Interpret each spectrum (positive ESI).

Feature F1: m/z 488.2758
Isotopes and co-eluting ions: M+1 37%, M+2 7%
70.0653 5 C4H8N+
81.0701 6 C6H9+
82.0528 6
84.0805 5 C5H10N+
86.0961 4 C5H12N+
95.0608 9 C5H7N2+
107.0732 11 C7H9N+•
108.0809 10 C7H10N+
110.0712 13 C5H8N3+
120.0810 6 C8H10N+
129.1031 4
188.1182 14 C11H14N3+
200.1182 17 C12H14N3+
201.1257 24 C12H15N3+•
202.1337 11 C12H16N3+
328.2020 40 C19H26N3O2+
444.2860 100 C25H38N3O4+ (loss of CO2)
488.2757 61 C26H38N3O6+ precursor
What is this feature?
The ion is C26H38N3O6+. This ion alone may not settle the call. Estimated probability 0.94. Observed at 6.7 min. Energy setting: 32.

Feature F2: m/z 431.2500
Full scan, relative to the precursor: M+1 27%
86.0965 100 C5H12N+
131.1182 9 C6H15N2O+
132.1020 22 C6H14NO2+
141.0658 4 C6H9N2O2+
142.0495 5 C6H8NO3+
159.0766 43 C6H11N2O3+
183.1126 8 C9H15N2O2+
187.0715 30 C7H11N2O4+
203.1390 13 C9H19N2O3+
229.1183 55 C10H17N2O4+
254.1492 11 C12H20N3O3+
255.1343 4
272.1605 16 C12H22N3O4+
282.1454 4 C13H20N3O4+
300.1554 40 C13H22N3O5+
318.1660 22 C13H24N3O6+
367.2339 7 C18H31N4O4+ (loss of CH2O2 + H2O)
431.2502 37 C19H35N4O7+ precursor
Identity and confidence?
C19H35N4O7+; most likely C19H34N4O7 as [M+H]+. No structure assigned. Estimated probability 1.00. Observed at 6.9 min. Energy setting: 32.

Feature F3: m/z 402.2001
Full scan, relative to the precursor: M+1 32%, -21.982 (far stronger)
86.0960 2 C5H12N+
108.0789 2 C5H11NNa+
142.0477 24 C4H9NNaO3+
188.0685 4 C9H11NNaO2+
198.0529 30 C10H9NNaO2+
283.1429 8 C15H20N2NaO2+
301.1534 17 C15H22N2NaO3+
340.1980 6
358.1759 2
384.1880 6
402.1986 100 C19H29N3NaO5+ precursor
What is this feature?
C19H29N3NaO5+; most likely C19H29N3O5 as [M+Na]+. No structure assigned. Estimated probability 0.99. Observed at 6.8 min. Energy setting: 32.
Chance of each structure for C19H29N3O5 [M+Na]+: Leu-Phe-Thr, CC(C)CC(N)C(=O)NC(Cc1ccccc1)C(=O)NC(C(=O)O)C(C)O (0.07); Ile-Phe-Thr, CCC(C)C(N)C(=O)NC(Cc1ccccc1)C(=O)NC(C(=O)O)C(C)O (0.04); not listed (0.89)

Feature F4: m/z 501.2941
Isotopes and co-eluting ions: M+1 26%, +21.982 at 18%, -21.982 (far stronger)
70.0654 12 C4H8N+
84.0444 6 C4H6NO+
84.0809 13 C5H10N+
86.0965 24 C5H12N+
88.0393 7 C3H6NO2+
110.0717 33
120.0812 4 C8H10N+
129.1025 13 C6H13N2O+
136.0758 8 C8H10NO+
158.0921 5
201.1236 29 C9H17N2O3+
202.1256 5
357.2048 17 C20H30NaO4+
372.2151 5 C20H31NNaO4+
385.2080 5
440.2759 4 C25H39NNaO4+ (loss of CH3NO2)
483.2838 29 C26H40N2NaO5+ (loss of H2O)
501.2935 100 C26H42N2NaO6+ precursor
Annotation?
The ion is C26H42N2NaO6+. This ion alone may not settle the call. Estimated probability 0.95. Observed at 6.5 min. Energy setting: 32.

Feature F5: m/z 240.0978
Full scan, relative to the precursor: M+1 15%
84.0445 100 C4H6NO+
101.0712 3
129.0660 74 C5H9N2O2+
167.0823 4 C8H11N2O2+ (loss of C2H3NO2)
181.9169 2
195.0769 13 C9H11N2O3+ (loss of CH3NO)
212.1027 7 C9H14N3O3+ (loss of CO)
223.0707 6 C10H11N2O4+ (loss of NH3)
226.0479 3
Identity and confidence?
The ion is C10H14N3O4+. Estimated probability 0.99. Observed at 6.6 min. Energy setting: 32.

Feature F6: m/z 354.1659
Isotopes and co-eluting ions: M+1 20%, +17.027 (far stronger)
84.0445 65 C4H6NO+
86.0965 45 C5H12N+
129.0665 6 C5H9N2O2+
130.0676 3
132.1022 46 C6H14NO2+
141.0669 4 C6H9N2O2+
150.0560 5 C8H8NO2+
151.0757 3
152.0714 4
167.0822 2
197.1287 57 C10H17N2O2+
223.0747 6 C15H11O2+
225.1254 5
243.1343 100 C11H19N2O4+
281.1295 3
308.1613 24 C15H22N3O4+ (loss of CH2O2)
336.1580 5
354.1674 28 C16H24N3O6+ precursor
What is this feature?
The ion is C16H24N3O6+. Estimated probability 0.99. Observed at 6.6 min. Energy setting: 32.

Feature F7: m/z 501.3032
84.0444 27 C4H6NO+
84.0807 21 C5H10N+
86.0964 100 C5H12N+
88.0393 16 C3H6NO2+
101.0709 11 C4H9N2O+
110.0714 42 C5H8N3+
128.0820 23 C5H10N3O+
129.0662 29 C5H9N2O2+
129.1013 16
146.0923 16 C5H12N3O2+
201.1236 63 C9H17N2O3+
211.1189 19 C9H15N4O2+
239.1137 36
240.0975 33 C10H14N3O4+
245.1859 21 C12H25N2O3+
257.1242 20 C10H17N4O4+
353.1816 23 C16H25N4O5+
483.2929 30 C22H39N6O6+ (loss of H2O)
Which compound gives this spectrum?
C22H41N6O7+; most likely C22H40N6O7 as [M+H]+. No structure assigned. Estimated probability 0.99. Observed at 7.2 min. Energy setting: 32.

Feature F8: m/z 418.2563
56.0498 21 C3H6N+
70.0653 24 C4H8N+
74.0601 100 C3H8NO+
84.0445 52 C4H6NO+
86.0964 18 C5H12N+
102.0550 25 C4H8NO2+
140.0701 34 C7H10NO2+
159.0949 15
168.0646 19
185.0923 19
188.0706 41 C11H10NO2+
189.0741 18
203.1027 71
204.1057 21
205.0979 19
231.0973 23
269.1249 14
418.2543 21 C22H37NNaO5+ precursor
What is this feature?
The ion is C22H37NNaO5+. This ion alone may not settle the call. Estimated probability 0.97. Observed at 7.1 min. Energy setting: 32.

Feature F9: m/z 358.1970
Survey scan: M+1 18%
70.0653 12 C4H8N+
84.0446 3
86.0965 79 C5H12N+
112.0825 2
116.0707 100 C5H10NO2+
130.0493 3
197.1264 3
229.1546 44 C11H21N2O3+
243.1338 50 C11H19N2O4+
243.1893 2
256.1647 3
288.9159 2
302.7948 3
Which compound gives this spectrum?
C16H28N3O6+; most likely C16H27N3O6 as [M+H]+. No structure assigned. Likely class: Carboxylic acids and derivatives. Estimated probability 0.93. Observed at 7.0 min. Energy setting: 32.
Chance of each structure for C16H27N3O6 [M+H]+: CCC(C)C(NC(=O)C(CO)NC(C)=O)C(=O)N1CCCC1C(=O)O (in silico) (0.12); not listed (0.88)

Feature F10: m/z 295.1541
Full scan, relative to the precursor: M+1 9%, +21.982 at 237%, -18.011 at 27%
84.0454 6
109.0644 7 C7H9O+
151.0758 14 C9H11O2+
189.1285 8 C13H17O+
190.8739 13
199.1122 14 C14H15O+ (loss of C2H8O4)
208.8822 20
217.1224 100 C14H17O2+ (loss of C2H6O3)
218.8678 9
226.8916 8
236.8758 24
241.1224 19 C16H17O2+ (loss of 3 H2O)
248.9030 6
250.8933 20
254.8901 10
259.1333 88 C16H19O3+ (loss of 2 H2O)
268.9072 12
277.1457 19
What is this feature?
C16H23O5+; most likely C16H22O5 as [M+H]+. No structure assigned. Estimated probability 0.95. Observed at 6.8 min. Energy setting: 32.

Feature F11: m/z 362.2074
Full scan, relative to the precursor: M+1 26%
84.0444 2
86.0965 18 C5H12N+
120.0809 100 C8H10N+
130.0500 22 C5H8NO3+
233.1655 2
243.1341 18 C11H19N2O4+
249.1234 91 C13H17N2O3+
362.2065 30 C19H28N3O4+ precursor
What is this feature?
Ion formula probably C19H28N3O4+. Estimated probability 0.66. Observed at 6.8 min. Energy setting: 32.

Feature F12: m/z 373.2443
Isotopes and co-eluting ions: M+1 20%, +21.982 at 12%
83.0604 22 C4H7N2+
84.0444 22 C4H6NO+
86.0964 93 C5H12N+
101.0710 10 C4H9N2O+
129.0658 16 C5H9N2O2+
132.1020 100 C6H14NO2+
141.0658 10 C6H9N2O2+
152.1066 5 C9H14NO+
169.1332 7 C9H17N2O+
196.1445 82 C10H18N3O+
197.1285 69 C10H17N2O2+
214.1550 42 C10H20N3O2+
224.1391 35 C11H18N3O2+
225.1239 13 C11H17N2O3+
242.1498 22 C11H20N3O3+
245.1857 5 C12H25N2O3+
355.2337 62 C17H31N4O4+ (loss of H2O)
356.2210 6
Annotation?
The ion is C17H33N4O5+. Likely class: Carboxylic acids and derivatives. Estimated probability 1.00. Observed at 7.2 min. Energy setting: 32.

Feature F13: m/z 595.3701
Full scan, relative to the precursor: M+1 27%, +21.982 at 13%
70.0652 7 C4H8N+
72.0809 35 C4H10N+
84.0446 27 C4H6NO+
84.0811 20 C5H10N+
86.0965 45 C5H12N+
101.0713 10 C4H9N2O+
102.0546 8 C4H8NO2+
110.0715 34 C5H8N3+
129.1021 15 C6H13N2O+
136.0758 19 C8H10NO+
147.0774 6 C5H11N2O3+
185.1646 10 C10H21N2O+
352.2495 7 C20H34NO4+
436.3118 10
481.3278 8 C26H45N2O6+
577.3586 7 C30H49N4O7+ (loss of H2O)
578.3448 9 C30H48N3O8+ (loss of NH3)
595.3699 100 C30H51N4O8+ precursor
Best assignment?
Best formula C30H50N4O8 as [M+H]+; not identified further. Observed at 6.4 min. Energy setting: 32.

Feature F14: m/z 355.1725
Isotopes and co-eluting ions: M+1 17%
70.0650 1 C4H8N+
84.0808 1 C5H10N+
120.0812 1 C8H10N+
148.1110 1
337.1629 1 C14H21N6O4+ (loss of H2O)
355.1727 100 C14H23N6O5+ precursor
Annotation?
Ion C14H23N6O5+; neutral C14H22N6O5, RDBE 7; structure open. Observed at 6.2 min. Energy setting: 32.

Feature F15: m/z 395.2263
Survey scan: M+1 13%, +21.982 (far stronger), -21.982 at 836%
123.0531 7 C4H8N2NaO+
151.0480 6 C5H8N2NaO2+
152.0323 4 C5H7NNaO3+
152.1063 1
169.0583 14 C5H10N2NaO3+
236.1374 5 C10H19N3NaO2+
264.1321 7 C11H19N3NaO3+
282.1424 44 C11H21N3NaO4+
377.2234 2
395.2269 100 C17H32N4NaO5+ precursor
What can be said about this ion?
C17H32N4NaO5+; most likely C17H32N4O5 as [M+Na]+. No structure assigned. Estimated probability 0.99. Observed at 7.2 min. Energy setting: 32.

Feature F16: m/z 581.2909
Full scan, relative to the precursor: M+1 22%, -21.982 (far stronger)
72.0809 2
155.0432 3 C4H8N2NaO3+
208.1057 10 C8H15N3NaO2+
235.1116 2
236.0999 4
254.1112 15 C9H17N3NaO4+
269.1111 2
290.1474 3 C13H21N3NaO3+
307.1740 19 C13H24N4NaO3+
335.1683 5
336.1536 4 C14H23N3NaO5+
353.1794 19
436.2161 8 C18H31N5NaO6+
464.2101 4
465.1965 6 C19H30N4NaO8+
482.2225 58 C19H33N5NaO8+ (loss of C5H9NO)
564.2639 5 C24H39N5NaO9+ (loss of NH3)
581.2906 100 C24H42N6NaO9+ precursor
Annotation?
C24H42N6NaO9+; most likely C24H42N6O9 as [M+Na]+. No structure assigned. Estimated probability 1.00. Observed at 6.9 min. Energy setting: 32.
Chance of each structure for C24H42N6O9 [M+Na]+: CC(C)C(NC(=O)C(CCC(=O)O)NC(=O)C(NC(=O)C(NC(=O)C(N)CC(N)=O)C(C)C)C(C)C)C(=O)O (in silico) (0.18); not listed (0.82)

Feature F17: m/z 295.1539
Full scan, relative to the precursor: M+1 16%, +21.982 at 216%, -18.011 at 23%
109.0646 9 C7H9O+
137.0456 8
151.0746 15 C9H11O2+
189.1275 6 C13H17O+
190.8727 13
199.1120 18 C14H15O+ (loss of C2H8O4)
208.8826 21
217.1226 100 C14H17O2+ (loss of C2H6O3)
218.8681 8
226.8937 7
236.8765 26
241.1231 18 C16H17O2+ (loss of 3 H2O)
250.8928 20
254.8886 14
259.1331 75 C16H19O3+ (loss of 2 H2O)
268.9040 13
277.1446 57 C16H21O4+ (loss of H2O)
281.9111 8
What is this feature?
C16H23O5+; most likely C16H22O5 as [M+H]+. No structure assigned. Estimated probability 0.94. Observed at 7.1 min. Energy setting: 32.

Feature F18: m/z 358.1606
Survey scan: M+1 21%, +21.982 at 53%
84.0447 21 C4H6NO+
86.0964 100 C5H12N+
88.0395 10 C3H6NO2+
110.0722 6 C5H8N3+
132.1019 93 C6H14NO2+
139.0505 6 C6H7N2O2+
181.0611 23 C8H9N2O3+
199.0711 8 C8H11N2O4+
227.0670 10 C9H11N2O5+
247.1273 11
294.1458 6 C14H20N3O4+ (loss of CH2O2 + H2O)
Which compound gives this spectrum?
C15H24N3O7+; most likely C15H23N3O7 as [M+H]+. No structure assigned. Estimated probability 0.91. Observed at 6.5 min. Energy setting: 32.
Chance of each structure for C15H23N3O7 [M+H]+: CCC(C)C(NC(=O)C(CC(=O)O)NC(=O)C1CCC(=O)N1)C(=O)O (in silico) (0.14); not listed (0.86)

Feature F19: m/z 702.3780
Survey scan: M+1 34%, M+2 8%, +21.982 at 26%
84.0445 50 C4H6NO+
86.0965 100 C5H12N+
101.0712 58 C4H9N2O+
129.0664 35 C5H9N2O2+
171.1129 50 C8H15N2O2+
197.1290 30 C10H17N2O2+
198.0873 32 C8H12N3O3+
216.0981 34 C8H14N3O4+
228.1352 28 C10H18N3O3+
240.0963 41
242.1500 46 C11H20N3O3+
243.1348 41
312.1303 26
408.1891 27 C18H26N5O6+
425.2142 29
443.2238 41
571.2825 30 C23H39N8O9+
702.3787 74 C29H52N9O11+ precursor
Identity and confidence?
C29H52N9O11+; most likely C29H51N9O11 as [M+H]+. No structure assigned. Likely class: Polypeptides. Estimated probability 0.98. Observed at 6.3 min. Energy setting: 32.

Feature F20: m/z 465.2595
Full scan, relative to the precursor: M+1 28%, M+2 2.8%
69.0699 2 C5H9+
72.0807 2 C4H10N+
87.0554 4 C3H7N2O+
179.1178 2 C10H15N2O+
223.1081 5 C11H15N2O3+
230.1170 3 C14H16NO2+
232.1339 2 C14H18NO2+
234.1506 2
342.2066 2 C21H28NO3+
350.2328 4 C20H32NO4+
384.2209 2
402.2260 4
420.2410 3
421.2669 4
430.2198 3
447.2487 6 C24H35N2O6+ (loss of H2O)
448.2342 7 C24H34NO7+ (loss of NH3)
465.2597 100 C24H37N2O7+ precursor
What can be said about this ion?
The ion is C24H37N2O7+. Estimated probability 0.99. Observed at 7.0 min. Energy setting: 32.

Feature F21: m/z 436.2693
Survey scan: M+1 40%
70.0653 7 C4H8N+
81.0699 8 C6H9+
99.0802 3 C6H11O+
159.0798 2 C11H11O+
173.0961 2 C12H13O+
185.0948 2
192.1017 3 C11H14NO2+
197.0958 2 C14H13O+
239.1437 2 C17H19O+
285.1462 2
302.1754 3 C18H24NO3+
320.1864 6 C18H26NO4+
353.2109 3 C23H29O3+ (loss of CH9NO3)
372.2571 2
382.2368 2 C24H32NO3+ (loss of 3 H2O)
400.2460 7
418.2584 11 C24H36NO5+ (loss of H2O)
436.2695 100 C24H38NO6+ precursor
Best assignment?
The ion is C24H38NO6+. Estimated probability 0.99. Observed at 6.9 min. Energy setting: 32.

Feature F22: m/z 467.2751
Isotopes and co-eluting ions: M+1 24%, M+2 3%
51.9161 3
69.0701 2 C5H9+
87.0554 4 C3H7N2O+
124.0394 3 C6H6NO2+
234.1488 2 C14H20NO2+
236.1643 3 C14H22NO2+
274.1429 2 C16H20NO3+
352.2481 4 C20H34NO4+
360.2516 2
386.2318 7 C23H32NO4+ (loss of CH7NO3)
404.2429 6 C23H34NO5+ (loss of CH5NO2)
421.2687 2 C23H37N2O5+ (loss of CH2O2)
422.2543 2 C23H36NO6+ (loss of CH3NO)
423.2843 3 C23H39N2O5+ (loss of CO2)
432.2368 2 C24H34NO6+ (loss of H2O + NH3)
449.2647 6 C24H37N2O6+ (loss of H2O)
450.2476 4 C24H36NO7+ (loss of NH3)
467.2753 100 C24H39N2O7+ precursor
Annotation?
Ion formula probably C24H39N2O7+. Estimated probability 0.81. Observed at 7.2 min. Energy setting: 32.

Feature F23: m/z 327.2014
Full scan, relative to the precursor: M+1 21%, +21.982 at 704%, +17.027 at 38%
76.9628 6
84.0808 10
85.9859 6
89.0598 100 C4H9O2+ from *CCOCCO
98.9843 20
133.0862 65 C6H13O3+ from *CCOCCOCCO
177.1125 17 C8H17O4+ from *CCOCCOCCOCCO
313.1994 6
318.2405 8
What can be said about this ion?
[M+H]+ of C14H30O8: heptaethylene glycol, OCCOCCOCCOCCOCCOCCOCCO. Likely class: Organooxygen compounds. Estimated probability 0.95. Observed at 6.5 min. Energy setting: 32.
Chance of each structure for C14H30O8 [M+H]+: heptaethylene glycol, OCCOCCOCCOCCOCCOCCOCCO (0.95); not listed (0.05)

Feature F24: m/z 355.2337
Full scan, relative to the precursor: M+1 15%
83.0604 33 C4H7N2+
86.0966 4
196.1446 100 C10H18N3O+
224.1394 36 C11H18N3O2+
242.1500 6 C11H20N3O3+
355.2360 41 C17H31N4O4+ precursor
Best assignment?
Ion formula probably C17H31N4O4+. Estimated probability 0.79. Observed at 7.2 min. Energy setting: 32.

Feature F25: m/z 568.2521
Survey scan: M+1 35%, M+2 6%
70.0653 97 C4H8N+
84.0445 12 C4H6NO+
84.0809 9 C5H10N+
110.0715 59 C5H8N3+
120.0811 35 C8H10N+
129.1022 11 C6H13N2O+
136.0760 9 C8H10NO+
166.0614 14 C7H8N3O2+
207.1243 32 C10H15N4O+
213.0982 43 C8H13N4O3+
223.0823 18
231.1128 11 C13H15N2O2+
235.1176 33 C10H19O6+
292.1410 18 C13H18N5O3+
310.1509 40 C13H20N5O4+
465.2262 15
493.2184 9 C25H29N6O5+ (loss of C2H5NO2)
568.2510 100 C27H34N7O7+ precursor
Which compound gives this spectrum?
C27H34N7O7+; most likely C27H33N7O7 as [M+H]+. No structure assigned. Likely class: Polypeptides. Estimated probability 0.97. Observed at 6.6 min. Energy setting: 32.
Chance of each structure for C27H33N7O7 [M+H]+: O=C(O)CNC(=O)C(Cc1cnc[nH]1)NC(=O)C1CCCN1C(=O)C(Cc1ccccc1)NC(=O)C1CCC(=O)N1 (in silico) (0.22); not listed (0.78)

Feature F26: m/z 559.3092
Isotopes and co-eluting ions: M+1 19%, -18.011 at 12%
72.0809 55 C4H10N+
102.0550 4
118.0863 3
127.0868 12 C6H11N2O+
141.1024 17 C7H13N2O+
169.0972 16 C8H13N2O2+
183.1129 8 C9H15N2O2+
186.1239 100 C8H16N3O2+
201.1235 19 C9H17N2O3+
214.1187 82 C9H16N3O3+
229.1185 54 C10H17N2O4+
247.1284 6 C10H19N2O5+
254.1495 4 C12H20N3O3+
285.1930 3
296.1600 3
313.1871 42
346.1974 18 C15H28N3O6+
442.2294 10 C19H32N5O7+
What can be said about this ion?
C24H43N6O9+; most likely C24H42N6O9 as [M+H]+. No structure assigned. Likely class: Carboxylic acids and derivatives. Estimated probability 1.00. Observed at 6.9 min. Energy setting: 32.
Chance of each structure for C24H42N6O9 [M+H]+: CC(C)C(NC(=O)C(CCC(=O)O)NC(=O)C(NC(=O)C(NC(=O)C(N)CC(N)=O)C(C)C)C(C)C)C(=O)O (in silico) (0.15); not listed (0.85)

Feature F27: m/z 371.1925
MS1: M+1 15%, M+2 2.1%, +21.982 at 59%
84.0445 94 C4H6NO+
86.0965 45 C5H12N+
101.0713 3
129.0661 100 C5H9N2O2+
132.1021 49 C6H14NO2+
167.0829 6
195.0766 23 C9H11N2O3+
197.1289 18 C10H17N2O2+
212.1032 43 C9H14N3O3+
223.0713 11 C10H11N2O4+
240.0981 91 C10H14N3O4+
240.1403 2
242.1495 3
243.1338 29 C11H19N2O4+
308.1600 8 C15H22N3O4+ (loss of CH5NO2)
354.1659 12 C16H24N3O6+ (loss of NH3)
Best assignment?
C16H27N4O6+; most likely C16H26N4O6 as [M+H]+. No structure assigned. Estimated probability 0.82. Observed at 6.6 min. Energy setting: 32.
Chance of each structure for C16H26N4O6 [M+H]+: CC(C)CC(NC(=O)C(CCC(N)=O)NC(=O)C1CCC(=O)N1)C(=O)O (in silico) (0.09); CCC(C)C(NC(=O)C(CCC(N)=O)NC(=O)C1CCC(=O)N1)C(=O)O (in silico) (0.03); not listed (0.88)

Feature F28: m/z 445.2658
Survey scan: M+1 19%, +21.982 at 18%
55.0545 2
72.0809 70 C4H10N+
84.0443 7 C4H6NO+
102.0546 6 C4H8NO2+
110.0709 2
118.0864 13 C5H12NO2+
171.1493 67 C9H19N2O+
183.1130 37 C9H15N2O2+
199.1441 47 C10H19N2O2+
201.1239 8 C9H17N2O3+
211.1086 3
229.1183 100 C10H17N2O4+
247.1284 26 C10H19N2O5+
328.1870 13 C15H26N3O5+
346.1992 3
445.2643 4 C20H37N4O7+ precursor
Identity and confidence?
C20H37N4O7+; most likely C20H36N4O7 as [M+H]+. No structure assigned. Likely class: Polypeptides. Estimated probability 1.00. Observed at 6.3 min. Energy setting: 32.
Chance of each structure for C20H36N4O7 [M+H]+: CC(C)C(N)C(=O)NC(C(=O)NC(CCC(=O)O)C(=O)NC(C(=O)O)C(C)C)C(C)C (in silico) (0.19); not listed (0.81)

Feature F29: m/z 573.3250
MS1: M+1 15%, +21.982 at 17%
72.0809 85 C4H10N+
84.0443 16 C4H6NO+
86.0964 28 C5H12N+
102.0556 10 C4H8NO2+
110.0714 27 C5H8N3+
133.0608 30 C4H9N2O3+
171.1486 17 C9H19N2O+
197.1285 16 C10H17N2O2+
199.1443 16 C10H19N2O2+
215.1394 92 C10H19N2O3+
225.1241 16 C11H17N2O3+
232.1295 40 C9H18N3O4+
243.1341 100 C11H19N2O4+
296.1978 9 C15H26N3O3+
324.1930 19 C16H26N3O4+
331.1985 8 C14H27N4O5+
342.2020 58 C16H28N3O5+
441.2710 13 C21H37N4O6+
What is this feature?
C25H45N6O9+; most likely C25H44N6O9 as [M+H]+. No structure assigned. Likely class: Carboxylic acids and derivatives. Estimated probability 1.00. Observed at 6.4 min. Energy setting: 32.
Chance of each structure for C25H44N6O9 [M+H]+: CC(C)CC(NC(=O)C(N)CCC(=O)O)C(=O)NC(C(=O)NC(C(=O)NC(CC(N)=O)C(=O)O)C(C)C)C(C)C (in silico) (0.15); not listed (0.85)

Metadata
Organism: Homo sapiens
Instrument: Thermo Q Exactive HF-X Orbitrap
Clinical group: normal semen quality
Material: seminal plasma
Birth outcome: Not-live birth
Run details: chromatography: Reversed phase; Acquity UPLC HSS T3 C18 (100 x 2.1mm, 1.8um); seminal quality: NSQ
Data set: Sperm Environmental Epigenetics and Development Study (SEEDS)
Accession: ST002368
